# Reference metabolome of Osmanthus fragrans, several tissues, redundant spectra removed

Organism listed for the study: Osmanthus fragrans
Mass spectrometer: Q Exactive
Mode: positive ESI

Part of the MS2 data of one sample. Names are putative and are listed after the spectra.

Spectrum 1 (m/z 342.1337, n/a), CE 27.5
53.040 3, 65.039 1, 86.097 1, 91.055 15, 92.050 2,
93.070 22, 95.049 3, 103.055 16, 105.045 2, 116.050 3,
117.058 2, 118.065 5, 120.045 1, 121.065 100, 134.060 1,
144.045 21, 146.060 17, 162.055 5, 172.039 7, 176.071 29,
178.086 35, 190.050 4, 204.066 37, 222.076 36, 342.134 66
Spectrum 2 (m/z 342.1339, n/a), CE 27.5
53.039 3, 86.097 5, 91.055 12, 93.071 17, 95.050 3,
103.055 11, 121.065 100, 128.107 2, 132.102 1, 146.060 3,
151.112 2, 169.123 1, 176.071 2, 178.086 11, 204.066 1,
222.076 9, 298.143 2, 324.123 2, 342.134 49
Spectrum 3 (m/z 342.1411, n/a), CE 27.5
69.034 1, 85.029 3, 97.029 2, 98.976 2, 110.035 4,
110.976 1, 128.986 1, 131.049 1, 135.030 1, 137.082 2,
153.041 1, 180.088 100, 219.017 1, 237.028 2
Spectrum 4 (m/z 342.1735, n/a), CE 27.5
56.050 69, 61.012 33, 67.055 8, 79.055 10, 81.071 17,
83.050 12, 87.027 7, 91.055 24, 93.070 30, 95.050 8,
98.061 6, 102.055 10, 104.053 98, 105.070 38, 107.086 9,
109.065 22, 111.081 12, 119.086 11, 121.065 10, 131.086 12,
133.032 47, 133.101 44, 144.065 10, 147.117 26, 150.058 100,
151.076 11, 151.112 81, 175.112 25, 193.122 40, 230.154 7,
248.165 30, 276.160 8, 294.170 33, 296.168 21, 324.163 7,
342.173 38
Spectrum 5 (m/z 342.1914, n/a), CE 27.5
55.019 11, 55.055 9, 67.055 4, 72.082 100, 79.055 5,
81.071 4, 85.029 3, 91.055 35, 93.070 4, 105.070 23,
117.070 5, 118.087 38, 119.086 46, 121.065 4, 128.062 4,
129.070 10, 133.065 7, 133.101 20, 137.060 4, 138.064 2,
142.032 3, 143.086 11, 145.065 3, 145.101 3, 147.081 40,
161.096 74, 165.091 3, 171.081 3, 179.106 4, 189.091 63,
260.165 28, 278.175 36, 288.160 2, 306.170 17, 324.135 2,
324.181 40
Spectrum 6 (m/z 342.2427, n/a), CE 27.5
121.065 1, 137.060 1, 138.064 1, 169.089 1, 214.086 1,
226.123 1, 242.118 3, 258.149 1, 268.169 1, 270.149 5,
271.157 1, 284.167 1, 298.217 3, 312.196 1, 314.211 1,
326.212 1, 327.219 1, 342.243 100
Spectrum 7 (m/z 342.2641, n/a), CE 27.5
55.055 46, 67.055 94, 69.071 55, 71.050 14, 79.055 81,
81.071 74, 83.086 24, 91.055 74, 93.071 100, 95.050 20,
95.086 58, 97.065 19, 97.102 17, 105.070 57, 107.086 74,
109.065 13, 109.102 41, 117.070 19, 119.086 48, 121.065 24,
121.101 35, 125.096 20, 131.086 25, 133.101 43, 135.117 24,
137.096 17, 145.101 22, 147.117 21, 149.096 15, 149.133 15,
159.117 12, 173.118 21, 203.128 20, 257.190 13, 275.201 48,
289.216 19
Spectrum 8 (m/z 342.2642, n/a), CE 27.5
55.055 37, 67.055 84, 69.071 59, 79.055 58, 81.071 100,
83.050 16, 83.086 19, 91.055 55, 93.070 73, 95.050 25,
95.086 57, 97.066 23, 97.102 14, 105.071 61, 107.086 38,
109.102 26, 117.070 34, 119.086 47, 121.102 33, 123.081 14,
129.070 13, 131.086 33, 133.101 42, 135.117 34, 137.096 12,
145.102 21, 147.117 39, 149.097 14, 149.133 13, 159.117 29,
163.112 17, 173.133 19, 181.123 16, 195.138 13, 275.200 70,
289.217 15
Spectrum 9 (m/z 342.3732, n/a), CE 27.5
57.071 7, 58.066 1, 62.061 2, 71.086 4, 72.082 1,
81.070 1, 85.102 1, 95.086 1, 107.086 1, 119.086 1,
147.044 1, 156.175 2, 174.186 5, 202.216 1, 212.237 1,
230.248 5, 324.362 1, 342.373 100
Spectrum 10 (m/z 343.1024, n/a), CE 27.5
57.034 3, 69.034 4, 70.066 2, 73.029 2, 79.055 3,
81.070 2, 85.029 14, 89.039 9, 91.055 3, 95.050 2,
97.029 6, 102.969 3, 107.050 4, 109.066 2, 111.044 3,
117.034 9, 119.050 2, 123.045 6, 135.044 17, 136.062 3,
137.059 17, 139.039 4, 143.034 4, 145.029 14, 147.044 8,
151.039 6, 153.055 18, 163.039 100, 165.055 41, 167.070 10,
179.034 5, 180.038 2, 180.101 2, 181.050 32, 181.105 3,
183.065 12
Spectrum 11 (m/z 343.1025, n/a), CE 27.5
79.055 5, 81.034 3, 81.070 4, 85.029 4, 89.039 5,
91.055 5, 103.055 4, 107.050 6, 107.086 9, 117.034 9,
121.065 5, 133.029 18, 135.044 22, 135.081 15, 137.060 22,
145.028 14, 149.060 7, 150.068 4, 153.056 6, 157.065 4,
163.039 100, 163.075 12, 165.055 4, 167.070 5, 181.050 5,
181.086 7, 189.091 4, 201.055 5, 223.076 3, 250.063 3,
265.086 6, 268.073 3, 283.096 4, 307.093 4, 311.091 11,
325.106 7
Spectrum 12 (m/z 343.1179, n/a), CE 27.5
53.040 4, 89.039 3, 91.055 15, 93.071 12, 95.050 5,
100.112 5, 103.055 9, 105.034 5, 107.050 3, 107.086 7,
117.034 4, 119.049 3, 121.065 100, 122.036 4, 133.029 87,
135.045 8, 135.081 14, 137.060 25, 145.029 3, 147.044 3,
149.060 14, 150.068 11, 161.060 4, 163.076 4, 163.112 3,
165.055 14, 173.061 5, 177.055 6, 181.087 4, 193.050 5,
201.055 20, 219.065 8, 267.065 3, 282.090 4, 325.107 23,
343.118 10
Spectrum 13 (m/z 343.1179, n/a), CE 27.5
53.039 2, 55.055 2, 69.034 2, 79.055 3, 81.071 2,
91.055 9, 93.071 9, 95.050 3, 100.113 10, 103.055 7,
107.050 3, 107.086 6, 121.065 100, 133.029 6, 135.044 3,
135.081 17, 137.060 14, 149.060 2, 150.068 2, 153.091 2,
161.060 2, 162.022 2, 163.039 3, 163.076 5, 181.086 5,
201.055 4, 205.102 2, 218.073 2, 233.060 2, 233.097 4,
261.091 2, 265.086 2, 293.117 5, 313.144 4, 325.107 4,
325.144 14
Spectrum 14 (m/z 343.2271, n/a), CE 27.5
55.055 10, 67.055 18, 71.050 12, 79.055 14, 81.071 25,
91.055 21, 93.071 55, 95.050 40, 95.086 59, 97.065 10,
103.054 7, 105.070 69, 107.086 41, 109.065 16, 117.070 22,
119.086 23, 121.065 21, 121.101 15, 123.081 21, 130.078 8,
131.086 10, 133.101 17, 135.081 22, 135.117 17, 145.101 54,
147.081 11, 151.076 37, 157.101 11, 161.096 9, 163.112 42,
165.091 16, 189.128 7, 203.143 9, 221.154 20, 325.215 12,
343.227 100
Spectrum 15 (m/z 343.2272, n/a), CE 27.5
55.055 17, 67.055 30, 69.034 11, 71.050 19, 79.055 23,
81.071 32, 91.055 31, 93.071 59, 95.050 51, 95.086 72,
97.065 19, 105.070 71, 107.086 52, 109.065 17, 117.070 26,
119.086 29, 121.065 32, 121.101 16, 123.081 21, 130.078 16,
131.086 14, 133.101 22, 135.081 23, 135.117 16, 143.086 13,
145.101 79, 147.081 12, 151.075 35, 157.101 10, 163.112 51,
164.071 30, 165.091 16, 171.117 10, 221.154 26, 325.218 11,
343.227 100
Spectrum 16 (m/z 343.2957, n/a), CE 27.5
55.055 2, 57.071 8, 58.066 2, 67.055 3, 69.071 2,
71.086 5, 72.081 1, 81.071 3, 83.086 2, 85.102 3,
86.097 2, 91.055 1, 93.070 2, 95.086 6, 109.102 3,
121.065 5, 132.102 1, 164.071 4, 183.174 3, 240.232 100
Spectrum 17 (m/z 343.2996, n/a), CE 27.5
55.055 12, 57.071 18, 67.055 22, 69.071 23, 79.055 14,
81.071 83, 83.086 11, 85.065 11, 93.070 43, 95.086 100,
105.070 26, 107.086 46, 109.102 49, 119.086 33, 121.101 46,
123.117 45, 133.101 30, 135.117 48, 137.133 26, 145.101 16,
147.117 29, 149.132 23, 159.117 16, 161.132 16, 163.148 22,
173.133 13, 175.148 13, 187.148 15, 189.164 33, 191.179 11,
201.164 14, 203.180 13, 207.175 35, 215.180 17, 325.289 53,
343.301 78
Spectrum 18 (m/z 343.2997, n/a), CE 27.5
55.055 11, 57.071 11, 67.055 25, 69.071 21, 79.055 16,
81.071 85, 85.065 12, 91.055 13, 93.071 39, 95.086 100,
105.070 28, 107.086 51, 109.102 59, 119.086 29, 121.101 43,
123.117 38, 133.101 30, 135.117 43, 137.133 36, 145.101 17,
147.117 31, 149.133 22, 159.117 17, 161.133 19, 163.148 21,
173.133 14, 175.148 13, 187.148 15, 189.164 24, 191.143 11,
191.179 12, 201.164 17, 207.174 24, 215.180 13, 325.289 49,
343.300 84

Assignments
1 (342.1337): Ion formula probably C19H20NO5+.
Annotated peaks: 91.055 C7H7+ | 93.070 C7H9+ | 103.055 C8H7+ | 118.065 C8H8N+ | 121.065 C8H9O+ | 144.045 C9H6NO+ (C10H14O4 lost) | 146.060 C9H8NO+ (C10H12O4 lost) | 162.055 C9H8NO2+ (C10H12O3 lost) | 172.039 C10H6NO2+ (C9H14O3 lost) | 176.071 C10H10NO2+ (C9H10O3 lost) | 178.086 C10H12NO2+ (C9H8O3 lost) | 190.050 C10H8NO3+ (C9H12O2 lost) | 204.066 C11H10NO3+ (C8H10O2 lost) | 222.076 C11H12NO4+ (C8H8O lost) | 342.134 C19H20NO5+ precursor
2 (342.1339): Ion formula probably C19H20NO5+. (p = 0.90).
Annotated peaks: 86.097 C5H12N+ | 91.055 C7H7+ | 93.071 C7H9+ | 103.055 C8H7+ | 121.065 C8H9O+ | 178.086 C10H12NO2+ (C9H8O3 lost) | 222.076 C11H12NO4+ (C8H8O lost) | 342.134 C19H20NO5+ precursor
3 (342.1411): Ion formula C13H20N5O6+; adduct and structure open. (p = 0.99).
Annotated peaks: 110.035 C4H4N3O+ | 180.088 C7H10N5O+ (C6H10O5 lost)
4 (342.1735): Likely formula C17H27NO4S ([M+H]+, ion C17H28NO4S+). Class: Carboxylic acids and derivatives. (p = 0.99).
Annotated peaks: 56.050 C3H6N+ | 61.012 C2H5S+ | 67.055 C5H7+ | 79.055 C6H7+ | 81.071 C6H9+ | 83.050 C5H7O+ | 87.027 C4H7S+ | 91.055 C7H7+ | 93.070 C7H9+ | 95.050 C6H7O+ | 98.061 C5H8NO+ | 102.055 C4H8NO2+ | 104.053 C4H10NS+ | 105.070 C8H9+ | 107.086 C8H11+ | 109.065 C7H9O+ | 111.081 C7H11O+ | 119.086 C9H11+ | 121.065 C8H9O+ | 131.086 C10H11+ | 133.032 C5H9O2S+ | 133.101 C10H13+ | 144.065 C6H10NO3+ (C11H18OS lost) | 147.117 C11H15+ (C6H13NO4S lost) | 150.058 C5H12NO2S+ (C12H16O2 lost) | 151.076 C9H11O2+ (C8H17NO2S lost) | 151.112 C10H15O+ (C7H13NO3S lost) | 175.112 C12H15O+ (C5H13NO3S lost) | 193.122 C12H17O2+ (C5H11NO2S lost) | 230.154 C15H20NO+ (C2H8O3S lost) | 248.165 C15H22NO2+ (C2H6O2S lost) | 276.160 C16H22NO3+ (CH6OS lost) | 294.170 C16H24NO4+ (CH4S lost) | 296.168 C16H26NO2S+ (CH2O2 lost) | 324.163 C17H26NO3S+ (H2O lost) | 342.173 C17H28NO4S+ precursor
Ranked candidates for C17H27NO4S [M+H]+: CCC=CCC1C(=O)CCC1CC(=O)NC(CCSC)C(=O)O (in silico): 0.18 | other: 0.82
5 (342.1914): Likely formula C17H27NO6 ([M+H]+, ion C17H28NO6+). (p = 0.95).
Annotated peaks: 55.019 C3H3O+ | 55.055 C4H7+ | 72.082 C4H10N+ | 79.055 C6H7+ | 91.055 C7H7+ | 93.070 C7H9+ | 105.070 C8H9+ | 117.070 C9H9+ | 118.087 C5H12NO2+ | 119.086 C9H11+ | 129.070 C10H9+ | 133.065 C9H9O+ | 133.101 C10H13+ | 137.060 C8H9O2+ | 143.086 C11H11+ (C6H17NO6 lost) | 147.081 C10H11O+ (C7H17NO5 lost) | 161.096 C11H13O+ (C6H15NO5 lost) | 260.165 C16H22NO2+ (CH6O4 lost) | 278.175 C16H24NO3+ (CH2O2 + H2O lost) | 306.170 C17H24NO4+ (2 H2O lost) | 324.181 C17H26NO5+ (H2O lost)
Ranked candidates for C17H27NO6 [M+H]+: CC(C)C(NC(=O)CC1CCC(O)C1CC=CCC(=O)O)C(=O)O (in silico): 0.19 | CC(C)C(NC(=O)CC1CCC(=O)C1CC=CC(O)CO)C(=O)O (in silico): 0.04 | other: 0.77
6 (342.2427): Likely formula C22H31NO2 ([M+H]+, ion C22H32NO2+). (p = 0.70).
Annotated peaks: 121.065 C8H9O+ | 137.060 C8H9O2+ | 169.089 C12H11N+• | 214.086 C13H12NO2+ (C9H20 lost) | 226.123 C15H16NO+ (C7H16O lost) | 242.118 C15H16NO2+ (C7H16 lost) | 258.149 C16H20NO2+ (C6H12 lost) | 268.169 C18H22NO+ (C4H10O lost) | 270.149 C17H20NO2+ (C5H12 lost) | 271.157 C17H21NO2+• | 298.217 C20H28NO+ (C2H4O lost) | 312.196 C20H26NO2+ (C2H6 lost) | 326.212 C21H28NO2+ (CH4 lost) | 342.243 C22H32NO2+ precursor
7 (342.2641): Likely formula C19H32O4 ([M+NH4]+, ion C19H36NO4+).
Annotated peaks: 55.055 C4H7+ | 67.055 C5H7+ | 69.071 C5H9+ | 71.050 C4H7O+ | 79.055 C6H7+ | 81.071 C6H9+ | 83.086 C6H11+ | 91.055 C7H7+ | 93.071 C7H9+ | 95.050 C6H7O+ | 95.086 C7H11+ | 97.065 C6H9O+ | 97.102 C7H13+ | 105.070 C8H9+ | 107.086 C8H11+ | 109.065 C7H9O+ | 109.102 C8H13+ | 117.070 C9H9+ | 119.086 C9H11+ | 121.065 C8H9O+ | 121.101 C9H13+ | 125.096 C8H13O+ | 131.086 C10H11+ | 133.101 C10H13+ | 135.117 C10H15+ | 137.096 C9H13O+ | 145.101 C11H13+ (C8H23NO4 lost) | 147.117 C11H15+ (C8H21NO4 lost) | 149.096 C10H13O+ (C9H23NO3 lost) | 149.133 C11H17+ (C8H19NO4 lost) | 159.117 C12H15+ (C7H21NO4 lost) | 173.118 C9H17O3+ (C10H19NO lost) | 203.128 C10H19O4+ (C9H17N lost) | 257.190 C18H25O+ (CH11NO3 lost) | 275.201 C18H27O2+ (CH9NO2 lost)
8 (342.2642): Likely formula C19H32O4 ([M+NH4]+, ion C19H36NO4+).
Annotated peaks: 55.055 C4H7+ | 67.055 C5H7+ | 69.071 C5H9+ | 79.055 C6H7+ | 81.071 C6H9+ | 83.050 C5H7O+ | 83.086 C6H11+ | 91.055 C7H7+ | 93.070 C7H9+ | 95.050 C6H7O+ | 95.086 C7H11+ | 97.066 C6H9O+ | 97.102 C7H13+ | 105.071 C8H9+ | 107.086 C8H11+ | 109.102 C8H13+ | 117.070 C9H9+ | 119.086 C9H11+ | 121.102 C9H13+ | 123.081 C8H11O+ | 129.070 C10H9+ | 131.086 C10H11+ | 133.101 C10H13+ | 135.117 C10H15+ | 137.096 C9H13O+ | 145.102 C11H13+ (C8H23NO4 lost) | 147.117 C11H15+ (C8H21NO4 lost) | 149.097 C10H13O+ (C9H23NO3 lost) | 149.133 C11H17+ (C8H19NO4 lost) | 159.117 C12H15+ (C7H21NO4 lost) | 163.112 C11H15O+ (C8H21NO3 lost) | 173.133 C13H17+ (C6H19NO4 lost) | 181.123 C11H17O2+ (C8H19NO2 lost) | 195.138 C12H19O2+ (C7H17NO2 lost) | 275.200 C18H27O2+ (CH9NO2 lost) | 289.217 C19H29O2+ (2 H2O + NH3 lost)
9 (342.3732): Likely formula C22H47NO ([M+H]+, ion C22H48NO+). Class: Organonitrogen compounds.
Annotated peaks: 57.071 C4H9+ | 58.066 C3H8N+ | 62.061 C2H8NO+ | 71.086 C5H11+ | 72.082 C4H10N+ | 81.070 C6H9+ | 85.102 C6H13+ | 95.086 C7H11+ | 156.175 C10H22N+ (C12H26O lost) | 174.186 C10H24NO+ (C12H24 lost) | 202.216 C12H28NO+ (C10H20 lost) | 212.237 C14H30N+ (C8H18O lost) | 230.248 C14H32NO+ (C8H16 lost) | 342.373 C22H48NO+ precursor
Ranked candidates for C22H47NO [M+H]+: CCCCCCCCCCCCN(CCO)CCCCCCCC (in silico): 0.11 | other: 0.89
10 (343.1024): Likely formula C15H18O9 ([M+H]+, ion C15H19O9+). (p = 0.94).
Annotated peaks: 85.029 C4H5O2+ | 89.039 C7H5+ | 97.029 C5H5O2+ | 117.034 C8H5O+ | 123.045 C7H7O2+ | 135.044 C8H7O2+ | 137.059 C8H9O2+ | 143.034 C6H7O4+ | 145.029 C9H5O2+ (C6H14O7 lost) | 147.044 C9H7O2+ (C6H12O7 lost) | 151.039 C8H7O3+ (C7H12O6 lost) | 153.055 C8H9O3+ (C7H10O6 lost) | 163.039 C9H7O3+ (C6H12O6 lost) | 165.055 C9H9O3+ (C6H10O6 lost) | 167.070 C9H11O3+ (C6H8O6 lost) | 179.034 C9H7O4+ (C6H12O5 lost) | 181.050 C9H9O4+ (C6H10O5 lost) | 183.065 C9H11O4+ (C6H8O5 lost)
11 (343.1025): Likely formula C15H18O9 ([M+H]+, ion C15H19O9+). (p = 0.79).
Annotated peaks: 79.055 C6H7+ | 81.070 C6H9+ | 89.039 C7H5+ | 91.055 C7H7+ | 107.050 C7H7O+ | 107.086 C8H11+ | 117.034 C8H5O+ | 121.065 C8H9O+ | 133.029 C8H5O2+ | 135.044 C8H7O2+ | 135.081 C9H11O+ | 137.060 C8H9O2+ | 145.028 C9H5O2+ (C6H14O7 lost) | 149.060 C9H9O2+ (C6H10O7 lost) | 153.056 C8H9O3+ (C7H10O6 lost) | 157.065 C11H9O+ (C4H10O8 lost) | 163.039 C9H7O3+ (C6H12O6 lost) | 163.075 C10H11O2+ (C5H8O7 lost) | 167.070 C9H11O3+ (C6H8O6 lost) | 181.050 C9H9O4+ (C6H10O5 lost) | 181.086 C10H13O3+ (C5H6O6 lost) | 201.055 C12H9O3+ (C3H10O6 lost)
Ranked candidates for C15H18O9 [M+H]+: Caffeic acid hexoside, O=C(C=Cc1ccc(O)c(O)c1)OC1OC(CO)C(O)C(O)C1O: 0.35 | O=C(C=Cc1ccc(O)c(O)c1)OC1C(O)C(O)C(O)C(O)C1O: 0.09 | O=C(C=Cc1ccc(O)c(O)c1)OC1COC(O)(CO)C(O)C1O: 0.05 | O=C(C=Cc1ccc(O)c(O)c1)OC1C(O)C(O)OC(CO)C1O: 0.05 | O=C(C=Cc1ccc(O)c(O)c1)OC1C(CO)OC(O)C(O)C1O: 0.04 | other: 0.42
12 (343.1179): Ion formula C19H19O6+; adduct and structure open. (p = 1.00).
Annotated peaks: 53.040 C4H5+ | 91.055 C7H7+ | 93.071 C7H9+ | 95.050 C6H7O+ | 103.055 C8H7+ | 105.034 C7H5O+ | 107.086 C8H11+ | 121.065 C8H9O+ | 133.029 C8H5O2+ | 135.045 C8H7O2+ | 135.081 C9H11O+ | 137.060 C8H9O2+ | 149.060 C9H9O2+ (C10H10O4 lost) | 150.068 C9H10O2+• | 165.055 C9H9O3+ (C10H10O3 lost) | 173.061 C11H9O2+ (C8H10O4 lost) | 177.055 C10H9O3+ (C9H10O3 lost) | 193.050 C10H9O4+ (C9H10O2 lost) | 201.055 C12H9O3+ (C7H10O3 lost) | 325.107 C19H17O5+ (H2O lost) | 343.118 C19H19O6+ precursor
13 (343.1179): Likely formula C19H18O6 ([M+H]+, ion C19H19O6+).
Annotated peaks: 91.055 C7H7+ | 93.071 C7H9+ | 103.055 C8H7+ | 107.086 C8H11+ | 121.065 C8H9O+ | 133.029 C8H5O2+ | 135.081 C9H11O+ | 137.060 C8H9O2+ | 163.076 C10H11O2+ (C9H8O4 lost) | 181.086 C10H13O3+ (C9H6O3 lost) | 325.107 C19H17O5+ (H2O lost)
14 (343.2271): Ion formula C22H31O3+; adduct and structure open.
Annotated peaks: 55.055 C4H7+ | 67.055 C5H7+ | 71.050 C4H7O+ | 79.055 C6H7+ | 81.071 C6H9+ | 91.055 C7H7+ | 93.071 C7H9+ | 95.050 C6H7O+ | 95.086 C7H11+ | 97.065 C6H9O+ | 103.054 C8H7+ | 105.070 C8H9+ | 107.086 C8H11+ | 109.065 C7H9O+ | 117.070 C9H9+ | 119.086 C9H11+ | 121.065 C8H9O+ | 121.101 C9H13+ | 123.081 C8H11O+ | 130.078 C10H10+• | 131.086 C10H11+ | 133.101 C10H13+ | 135.081 C9H11O+ | 135.117 C10H15+ | 145.101 C11H13+ (C11H18O3 lost) | 147.081 C10H11O+ (C12H20O2 lost) | 151.076 C9H11O2+ (C13H20O lost) | 157.101 C12H13+ (C10H18O3 lost) | 161.096 C11H13O+ (C11H18O2 lost) | 163.112 C11H15O+ (C11H16O2 lost) | 165.091 C10H13O2+ (C12H18O lost) | 189.128 C13H17O+ (C9H14O2 lost) | 203.143 C14H19O+ (C8H12O2 lost) | 221.154 C14H21O2+ (C8H10O lost) | 343.227 C22H31O3+ precursor
15 (343.2272): Ion formula C22H31O3+; adduct and structure open. (p = 1.00).
Annotated peaks: 55.055 C4H7+ | 67.055 C5H7+ | 69.034 C4H5O+ | 71.050 C4H7O+ | 79.055 C6H7+ | 81.071 C6H9+ | 91.055 C7H7+ | 93.071 C7H9+ | 95.050 C6H7O+ | 95.086 C7H11+ | 97.065 C6H9O+ | 105.070 C8H9+ | 107.086 C8H11+ | 109.065 C7H9O+ | 117.070 C9H9+ | 119.086 C9H11+ | 121.065 C8H9O+ | 121.101 C9H13+ | 123.081 C8H11O+ | 130.078 C10H10+• | 131.086 C10H11+ | 133.101 C10H13+ | 135.081 C9H11O+ | 135.117 C10H15+ | 143.086 C11H11+ | 145.101 C11H13+ (C11H18O3 lost) | 147.081 C10H11O+ (C12H20O2 lost) | 151.075 C9H11O2+ (C13H20O lost) | 157.101 C12H13+ (C10H18O3 lost) | 163.112 C11H15O+ (C11H16O2 lost) | 165.091 C10H13O2+ (C12H18O lost) | 171.117 C13H15+ (C9H16O3 lost) | 221.154 C14H21O2+ (C8H10O lost) | 325.218 C22H29O2+ (H2O lost) | 343.227 C22H31O3+ precursor
16 (343.2957): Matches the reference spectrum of Lauramidopropyl betaine. Formula C19H38N2O3, ion [M+H]+, structure CCCCCCCCCCCC(=O)NCCC[N+](C)(C)CC(=O)[O-]. The spectrum does not place double bonds or branches.
Annotated peaks: 57.071 C4H9+ | 58.066 C3H8N+ | 67.055 C5H7+ | 71.086 C5H11+ | 81.071 C6H9+ | 83.086 C6H11+ | 85.102 C6H13+ | 95.086 C7H11+ | 109.102 C8H13+ | 183.174 C12H23O+ (C7H16N2O2 lost) | 240.232 C15H30NO+ (C4H9NO2 lost)
17 (343.2996): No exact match. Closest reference: FA 20:3 ([M+H-H2O]+ 289.2526), shifted by +54.0470 (+C4H6). That gives C24H39O+. The formula is firmer than the structure.
Annotated peaks: 55.055 C4H7+ | 57.071 C4H9+ | 67.055 C5H7+ | 69.071 C5H9+ | 79.055 C6H7+ | 81.071 C6H9+ | 83.086 C6H11+ | 85.065 C5H9O+ | 93.070 C7H9+ | 95.086 C7H11+ | 105.070 C8H9+ | 107.086 C8H11+ | 109.102 C8H13+ | 119.086 C9H11+ | 121.101 C9H13+ | 123.117 C9H15+ | 133.101 C10H13+ | 135.117 C10H15+ | 137.133 C10H17+ | 145.101 C11H13+ (C13H26O lost) | 147.117 C11H15+ (C13H24O lost) | 149.132 C11H17+ (C13H22O lost) | 159.117 C12H15+ (C12H24O lost) | 161.132 C12H17+ (C12H22O lost) | 163.148 C12H19+ (C12H20O lost) | 173.133 C13H17+ (C11H22O lost) | 175.148 C13H19+ (C11H20O lost) | 187.148 C14H19+ (C10H20O lost) | 189.164 C14H21+ (C10H18O lost) | 191.179 C14H23+ (C10H16O lost) | 201.164 C15H21+ (C9H18O lost) | 203.180 C15H23+ (C9H16O lost) | 215.180 C16H23+ (C8H16O lost) | 325.289 C24H37+ (H2O lost) | 343.301 C24H39O+ precursor
18 (343.2997): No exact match. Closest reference: FA 20:3 ([M+H-H2O]+ 289.2526), shifted by +54.0470 (+C4H6). That gives C24H39O+. The link is tentative.
Annotated peaks: 55.055 C4H7+ | 57.071 C4H9+ | 67.055 C5H7+ | 69.071 C5H9+ | 79.055 C6H7+ | 81.071 C6H9+ | 85.065 C5H9O+ | 91.055 C7H7+ | 93.071 C7H9+ | 95.086 C7H11+ | 105.070 C8H9+ | 107.086 C8H11+ | 109.102 C8H13+ | 119.086 C9H11+ | 121.101 C9H13+ | 123.117 C9H15+ | 133.101 C10H13+ | 135.117 C10H15+ | 137.133 C10H17+ | 145.101 C11H13+ (C13H26O lost) | 147.117 C11H15+ (C13H24O lost) | 149.133 C11H17+ (C13H22O lost) | 159.117 C12H15+ (C12H24O lost) | 161.133 C12H17+ (C12H22O lost) | 163.148 C12H19+ (C12H20O lost) | 173.133 C13H17+ (C11H22O lost) | 175.148 C13H19+ (C11H20O lost) | 187.148 C14H19+ (C10H20O lost) | 189.164 C14H21+ (C10H18O lost) | 191.179 C14H23+ (C10H16O lost) | 201.164 C15H21+ (C9H18O lost) | 215.180 C16H23+ (C8H16O lost) | 325.289 C24H37+ (H2O lost) | 343.300 C24H39O+ precursor
